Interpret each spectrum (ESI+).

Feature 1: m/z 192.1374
strong (>30%): 74.0596 [C3H8NO+] 91.0538 [C7H7+] 119.0849 [C9H11+] 192.1374 [C12H18NO+ (precursor)]
medium (5-30%): 107.9593 128.0186 146.0291 150.1269 [C10H16N+]
weak (<5%): 133.0642 [C9H9O+] 151.0346
Result: Likely formula C12H17NO ([M+H]+, ion C12H18NO+). Class: Benzene and substituted derivatives. tR 386 s.
Possible structures for C12H17NO [M+H]+ (probability): N-methyl-N-(1-phenylpropan-2-yl)acetamide, CC(=O)N(C)C(C)Cc1ccccc1: 0.29; other: 0.71

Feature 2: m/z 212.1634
strong (>30%): 69.0696 [C5H9+] 81.0695 [C6H9+] 83.0851 [C6H11+] 93.0694 [C7H9+] 97.0643 [C6H9O+] 149.1317 [C11H17+] 166.1581 [C11H20N+] 195.1371 212.1633 [C12H22NO2+ (precursor)]
medium (5-30%): 57.0699 [C4H9+] 58.0651 67.0540 [C5H7+] 71.0488 [C4H7O+] 79.0538 [C6H7+] 91.0536 [C7H7+] 95.0851 [C7H11+] 97.1007 [C7H13+] 100.0752 107.0850 [C8H11+] 109.1006 [C8H13+] 111.0797 [C7H11O+] 121.1004 [C9H13+] 133.1006 [C10H13+] 135.1161 [C10H15+] 159.1160 [C12H15+] 167.1421 [C11H19O+] 177.1265 184.1684
Result: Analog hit: Dodecanedioic acid | O=C(O)CCCCCCCCCCC(=O)O | [M+H-H2O]+ | delta -0.9840 | +HN -O. 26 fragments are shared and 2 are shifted. That gives C12H22NO2+. Treat the relationship as a lead only. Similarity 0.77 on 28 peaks. tR 391 s.

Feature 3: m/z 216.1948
strong (>30%): 69.0696 [C5H9+] 81.0695 [C6H9+] 83.0851 [C6H11+] 97.1007 [C7H13+] 107.0850 [C8H11+] 163.1472 [C12H19+] 181.1577 [C12H21O+] 192.9762 198.1842 [C12H24NO+]
medium (5-30%): 55.0543 [C4H7+] 57.0699 [C4H9+] 67.0540 [C5H7+] 71.0488 [C4H7O+] 80.9475 85.0643 [C5H9O+] 93.0694 [C7H9+] 95.0850 [C7H11+] 97.0643 [C6H9O+] 100.0751 [C5H10NO+] 109.1006 [C8H13+] 111.0798 [C7H11O+] 121.1005 [C9H13+] 125.0955 135.1160 [C10H15+] 151.9368 198.1478 210.9868 216.1953 [C12H26NO2+ (precursor)]
Result: Ion formula C12H26NO2+; adduct and structure open. tR 393 s.

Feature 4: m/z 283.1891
strong (>30%): 81.0695 [C6H9+] 89.0592 95.0850 [C7H11+] 109.1006 [C8H13+] 223.1680 [C14H23O2+] 247.1678 [C16H23O2+] 265.1788 [C16H25O3+] 283.1880 [C16H27O4+ (precursor)]
medium (5-30%): 67.0540 [C5H7+] 69.0695 [C5H9+] 83.0850 [C6H11+] 85.0642 [C5H9O+] 93.0692 [C7H9+] 105.0694 [C8H9+] 107.0851 [C8H11+] 119.0850 [C9H11+] 121.1005 [C9H13+] 133.0853 133.1003 [C10H13+] 135.1160 [C10H15+] 137.0954 [C9H13O+] 137.1317 [C10H17+] 145.1004 [C11H13+] 147.1162 [C11H15+] 201.1474 [C11H21O3+] 218.9472 219.1727 [C15H23O+] 236.9575
Result: Ion formula C16H27O4+; adduct and structure open. tR 398 s.

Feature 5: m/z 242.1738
strong (>30%): 58.0651 [C3H8N+] 81.0695 [C6H9+] 95.0850 [C7H11+] 161.1316 [C12H17+] 179.1421 [C12H19O+] 186.1116 [C9H16NO3+] 196.1687 [C12H22NO+] 207.1369 [C13H19O2+] 224.1631 [C13H22NO2+]
medium (5-30%): 67.0539 [C5H7+] 69.0695 [C5H9+] 83.0851 [C6H11+] 84.9594 97.0643 [C6H9O+] 105.0695 [C8H9+] 107.0850 [C8H11+] 119.0851 [C9H11+] 121.1006 [C9H13+] 123.0798 [C8H11O+] 123.1160 [C9H15+] 133.1005 [C10H13+] 135.1162 [C10H15+] 137.1319 [C10H17+] 147.1163 [C11H15+] 171.1160 [C13H15+] 189.1264 [C13H17O+] 225.1473 [C13H21O3+] 236.9576
Result: Likely formula C13H23NO3 ([M+H]+, ion C13H24NO3+). tR 399 s.

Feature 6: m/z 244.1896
strong (>30%): 226.1788 [C13H24NO2+]
medium (5-30%): 81.0695 [C6H9+] 83.0851 [C6H11+] 95.0850 [C7H11+] 97.1007 [C7H13+] 107.0849 [C8H11+] 121.1005 [C9H13+] 163.1472 [C12H19+] 180.1737 [C12H22N+] 181.1577 [C12H21O+] 198.1841 [C12H24NO+]
weak (<5%): 173.1316 [C13H17+]
Result: Likely formula C13H25NO3 ([M+H]+, ion C13H26NO3+). Class: Fatty Acyls. tR 410 s.
Possible structures for C13H25NO3 [M+H]+ (probability): 13-amino-13-oxotridecanoic acid, NC(=O)CCCCCCCCCCCC(=O)O (in silico): 0.21; other: 0.79

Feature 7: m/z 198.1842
strong (>30%): 69.0696 [C5H9+] 83.0851 [C6H11+] 97.1007 [C7H13+] 163.1472 [C12H19+] 181.1577 [C12H21O+] 198.1842 [C12H24NO+ (precursor)]
medium (5-30%): 55.0543 [C4H7+] 57.0699 [C4H9+] 67.0540 [C5H7+] 71.0852 [C5H11+] 81.0694 [C6H9+] 86.0596 [C4H8NO+] 93.0694 [C7H9+] 95.0850 [C7H11+] 96.0883 97.0643 [C6H9O+] 100.0751 [C5H10NO+] 107.0849 [C8H11+] 109.1006 [C8H13+] 111.0798 [C7H11O+] 114.0908 [C6H12NO+] 121.1005 [C9H13+] 123.1162 [C9H15+] 125.0019 125.0955 [C8H13O+] 128.1062 [C7H14NO+] 135.1160 [C10H15+] 176.0125
Result: Ion formula C12H24NO+; adduct and structure open. tR 412 s.

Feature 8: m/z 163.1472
strong (>30%): 107.0849 [C8H11+] 121.1005 [C9H13+] 139.9814 163.1472 [C12H19+ (precursor)]
medium (5-30%): 67.0540 [C5H7+] 69.0696 [C5H9+] 79.0539 [C6H7+] 80.9446 81.0695 [C6H9+] 83.0851 [C6H11+] 93.0694 [C7H9+] 95.0850 [C7H11+] 100.0238 105.0330 116.9654 135.1161 [C10H15+] 140.0290
weak (<5%): 55.0543 [C4H7+] 57.0699 [C4H9+] 82.0132 89.0591 91.0538 [C7H7+] 98.9550 118.0343
Result: Ion formula C12H19+; adduct and structure open. Possibly formed in the source. tR 414 s.

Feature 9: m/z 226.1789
strong (>30%): 163.1472 [C12H19+] 180.1737 [C12H22N+] 226.1788 [C13H24NO2+ (precursor)]
medium (5-30%): 55.0543 [C4H7+] 57.0699 [C4H9+] 67.0540 [C5H7+] 69.0696 [C5H9+] 71.0850 [C5H11+] 72.9522 81.0695 [C6H9+] 83.0851 [C6H11+] 93.0694 [C7H9+] 95.0850 [C7H11+] 97.0643 [C6H9O+] 97.1006 [C7H13+] 100.0749 [C5H10NO+] 107.0849 [C8H11+] 111.0800 [C7H11O+] 114.0908 [C6H12NO+] 121.1005 [C9H13+] 124.1113 [C8H14N+] 125.0955 [C8H13O+] 131.0847 173.1318 181.1576 [C12H21O+] 198.1844 208.1681
weak (<5%): 135.1165 [C10H15+]
Result: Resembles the [M+H-H2O]+ spectrum of FA 13:1;O2 (m/z 227.1642); the precursor differs by +HN -O. 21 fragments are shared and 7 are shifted. That gives C13H24NO2+. Reads as O replaced by NH (such as acid to amide). The link is tentative. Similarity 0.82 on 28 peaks. tR 417 s.

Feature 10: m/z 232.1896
strong (>30%): 55.0543 [C4H7+] 69.0696 [C5H9+] 72.0440 [C3H6NO+] 81.0695 [C6H9+] 83.0851 [C6H11+] 95.0851 [C7H11+] 100.0751 [C5H10NO+]
medium (5-30%): 57.0335 [C3H5O+] 57.0699 [C4H9+] 59.0365 67.0540 [C5H7+] 71.0490 [C4H7O+] 71.0852 [C5H11+] 72.0805 [C4H10N+] 79.0538 [C6H7+] 86.0596 [C4H8NO+] 93.0694 [C7H9+] 97.0643 [C6H9O+] 97.1007 [C7H13+] 107.0850 [C8H11+] 109.1006 [C8H13+] 111.0799 [C7H11O+] 114.0908 [C6H12NO+] 121.1004 [C9H13+] 125.0954 [C8H13O+] 128.1063 [C7H14NO+] 142.1220 [C8H16NO+] 149.1317 [C11H17+]
Result: Ion formula C12H26NO3+; adduct and structure open. tR 420 s.

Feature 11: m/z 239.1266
strong (>30%): 59.0491 [C3H7O+] 105.0330 [C7H5O+] 163.0745 [C10H11O2+]
medium (5-30%): 57.0335 [C3H5O+] 81.0694 [C6H9+] 84.9592 89.0592 [C4H9O2+] 93.0361 109.0640 [C7H9O+] 117.0903 [C6H13O2+] 123.0799 [C8H11O+] 133.0852 [C6H13O3+] 216.9492 221.1523 234.9601
weak (<5%): 71.0487 [C4H7O+] 239.1243 [C13H19O4+ (precursor)]
Result: Likely formula C13H18O4 ([M+H]+, ion C13H19O4+). Class: Benzene and substituted derivatives. tR 423 s.
Possible structures for C13H18O4 [M+H]+ (probability): 1-(2-hydroxypropoxy)propan-2-yl benzoate, CC(O)COCC(C)OC(=O)c1ccccc1: 0.10; other: 0.90

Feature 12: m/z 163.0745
strong (>30%): 105.0329 [C7H5O+] 163.0743 [C10H11O2+ (precursor)]
medium (5-30%): 116.9655 139.9814 140.0291
weak (<5%): 89.0592 100.0238
Result: Ion formula C10H11O2+; adduct and structure open. Possibly formed in the source. tR 423 s.

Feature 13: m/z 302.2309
strong (>30%): 95.0850 [C7H11+] 109.1007 [C8H13+] 113.0954 [C7H13O+] 175.1471 [C13H19+] 193.1577 [C13H21O+] 210.1841 [C13H24NO+] 226.1789 [C13H24NO2+] 228.1946 [C13H26NO2+] 285.2045 [C16H29O4+]
medium (5-30%): 69.0696 [C5H9+] 71.0489 [C4H7O+] 81.0696 [C6H9+] 83.0852 [C6H11+] 84.9591 85.0643 [C5H9O+] 93.0695 [C7H9+] 97.0645 [C6H9O+] 97.1006 [C7H13+] 107.0851 [C8H11+] 121.1008 [C9H13+] 133.1007 [C10H13+] 211.1681 [C13H23O2+] 212.1996 [C13H26NO+] 249.1474 256.8806 267.1575 267.1934 [C16H27O3+] 297.0626
Result: Best ion formula, uncertain: C16H32NO4+. tR 435 s.

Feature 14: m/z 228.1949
strong (>30%): 81.0695 [C6H9+] 83.0851 [C6H11+] 95.0850 [C7H11+] 97.1007 [C7H13+] 109.1006 [C8H13+] 175.1473 [C13H19+]
medium (5-30%): 55.0543 [C4H7+] 67.0540 [C5H7+] 69.0696 [C5H9+] 71.0489 [C4H7O+] 80.9475 85.0642 [C5H9O+] 93.0695 [C7H9+] 97.0642 [C6H9O+] 107.0851 [C8H11+] 111.0798 [C7H11O+] 119.0848 [C9H11+] 121.1005 [C9H13+] 123.1162 [C9H15+] 133.1004 [C10H13+] 137.0955 147.1161 [C11H15+] 151.1474 [C11H19+] 193.1215 193.1577 [C13H21O+] 211.1673 [C13H23O2+] 212.0643 228.1946 [C13H26NO2+ (precursor)]
Result: Ion formula C13H26NO2+; adduct and structure open. Class: Fatty Acyls. tR 437 s.

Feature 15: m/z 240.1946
strong (>30%): 95.0850 [C7H11+] 194.1894 [C13H24N+] 240.1944 [C14H26NO2+ (precursor)]
medium (5-30%): 57.0699 [C4H9+] 67.0540 [C5H7+] 69.0696 [C5H9+] 71.0852 [C5H11+] 81.0695 [C6H9+] 83.0851 [C6H11+] 84.9592 93.0694 [C7H9+] 97.0644 [C6H9O+] 97.1006 [C7H13+] 107.0850 [C8H11+] 109.1007 [C8H13+] 111.0798 [C7H11O+] 114.0908 [C6H12NO+] 121.1005 [C9H13+] 124.1114 [C8H14N+] 135.1161 [C10H15+] 138.1271 [C9H16N+] 152.1426 [C10H18N+] 177.1629 [C13H21+] 187.1470 [C14H19+] 195.1734 [C13H23O+] 212.1997 [C13H26NO+] 216.9496 234.9596
Result: Ion formula C14H26NO2+; adduct and structure open. tR 455 s.
Possible structures (probability): 14-amino-14-oxotetradecanoic acid, NC(=O)CCCCCCCCCCCCC(=O)O as [M+H-H2O]+ (in silico): 0.11; azacyclopentadecane-2,15-dione, O=C1CCCCCCCCCCCCC(=O)N1 as [M+H]+: 0.09; 13-cyanotridecanoic acid, N#CCCCCCCCCCCCCC(=O)O as [M+H]+: 0.05; other: 0.75

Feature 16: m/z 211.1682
strong (>30%): 67.0540 [C5H7+] 69.0696 [C5H9+] 81.0695 [C6H9+] 83.0851 [C6H11+] 95.0850 [C7H11+] 109.1006 [C8H13+] 119.0849 133.1005 [C10H13+] 175.1472 [C13H19+]
medium (5-30%): 55.0543 [C4H7+] 71.0488 [C4H7O+] 80.9474 85.0644 [C5H9O+] 91.0537 [C7H7+] 93.0694 [C7H9+] 97.0643 [C6H9O+] 97.1007 [C7H13+] 105.0694 [C8H9+] 107.0850 [C8H11+] 111.0798 [C7H11O+] 121.1005 [C9H13+] 135.1161 [C10H15+] 137.0954 [C9H13O+] 147.1160 [C11H15+] 149.1318 [C11H17+] 151.1473 [C11H19+] 193.1577 [C13H21O+] 211.1678 [C13H23O2+ (precursor)]
Result: Ion formula C13H23O2+; adduct and structure open. tR 457 s.

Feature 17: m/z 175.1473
strong (>30%): 119.0849 [C9H11+] 133.1005 [C10H13+] 175.1469 [C13H19+ (precursor)]
medium (5-30%): 81.0694 [C6H9+] 91.0537 [C7H7+] 92.9491 93.0694 [C7H9+] 95.0850 [C7H11+] 105.0694 [C8H9+] 107.0849 [C8H11+] 147.1160 [C11H15+] 151.9367
weak (<5%): 67.0540 [C5H7+] 69.0696 [C5H9+] 79.0537 [C6H7+] 84.9593 87.0436 92.8997 109.1005 [C8H13+] 121.1006 [C9H13+] 125.0019 131.0848 [C10H11+] 133.9260 146.0831 159.9682 169.9472
Result: Ion formula C13H19+; adduct and structure open. Possibly formed in the source. tR 458 s.

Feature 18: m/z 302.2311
strong (>30%): 121.1006 [C9H13+] 139.1112 [C9H15O+] 203.1268 [C10H19O4+] 203.1786 [C15H23+] 249.1837 [C16H25O2+]
medium (5-30%): 67.0540 [C5H7+] 69.0696 [C5H9+] 81.0695 [C6H9+] 83.0852 [C6H11+] 84.9593 93.0695 [C7H9+] 95.0851 [C7H11+] 97.1008 [C7H13+] 107.0850 [C8H11+] 109.1006 [C8H13+] 111.0800 [C7H11O+] 123.1162 [C9H15+] 125.0956 [C8H13O+] 133.1010 [C10H13+] 135.1160 [C10H15+] 147.1159 [C11H15+] 189.1627 [C14H21+] 207.1734 [C14H23O+] 213.1634 [C16H21+] 221.1889 [C15H25O+] 231.1735 [C16H23O+] 256.8812 267.1942 [C16H27O3+]
Result: Likely formula C16H28O4 ([M+NH4]+, ion C16H32NO4+). tR 462 s.

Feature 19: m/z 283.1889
strong (>30%): 89.0592 155.0695 [C8H11O3+] 247.1679 [C16H23O2+] 265.1788 [C16H25O3+] 283.1873 [C16H27O4+ (precursor)]
medium (5-30%): 69.0697 [C5H9+] 81.0695 [C6H9+] 83.0486 [C5H7O+] 85.0643 [C5H9O+] 91.0537 [C7H7+] 93.0694 [C7H9+] 95.0487 [C6H7O+] 95.0850 [C7H11+] 107.0852 [C8H11+] 109.0641 [C7H9O+] 109.1007 [C8H13+] 111.0435 [C6H7O2+] 113.0956 [C7H13O+] 119.0847 [C9H11+] 121.1005 [C9H13+] 123.1160 [C9H15+] 133.0854 133.1005 [C10H13+] 135.1161 [C10H15+] 137.0588 [C8H9O2+] 145.1006 [C11H13+] 219.1735 [C15H23O+] 237.1841 [C15H25O2+]
Result: Ion formula C16H27O4+; adduct and structure open. tR 462 s.

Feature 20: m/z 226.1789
strong (>30%): 163.1473 [C12H19+] 180.1738 [C12H22N+] 226.1791 [C13H24NO2+ (precursor)]
medium (5-30%): 55.0543 [C4H7+] 57.0699 [C4H9+] 67.0540 [C5H7+] 69.0697 [C5H9+] 81.0695 [C6H9+] 83.0851 [C6H11+] 90.9762 93.0694 [C7H9+] 95.0850 [C7H11+] 97.0642 [C6H9O+] 97.1007 [C7H13+] 100.0752 [C5H10NO+] 107.0850 [C8H11+] 109.1007 [C8H13+] 111.0798 [C7H11O+] 114.0911 [C6H12NO+] 121.1005 [C9H13+] 124.1114 [C8H14N+] 131.0846 [C10H11+] 173.1319 [C13H17+] 181.1577 [C12H21O+] 198.1845 [C12H24NO+] 208.1685 [C13H22NO+]
weak (<5%): 79.0540 [C6H7+] 110.0960 [C7H12N+]
Result: Ion formula C13H24NO2+; adduct and structure open. tR 465 s.

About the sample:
Sample metadata: run type: blank; method: laboratory 30
Study: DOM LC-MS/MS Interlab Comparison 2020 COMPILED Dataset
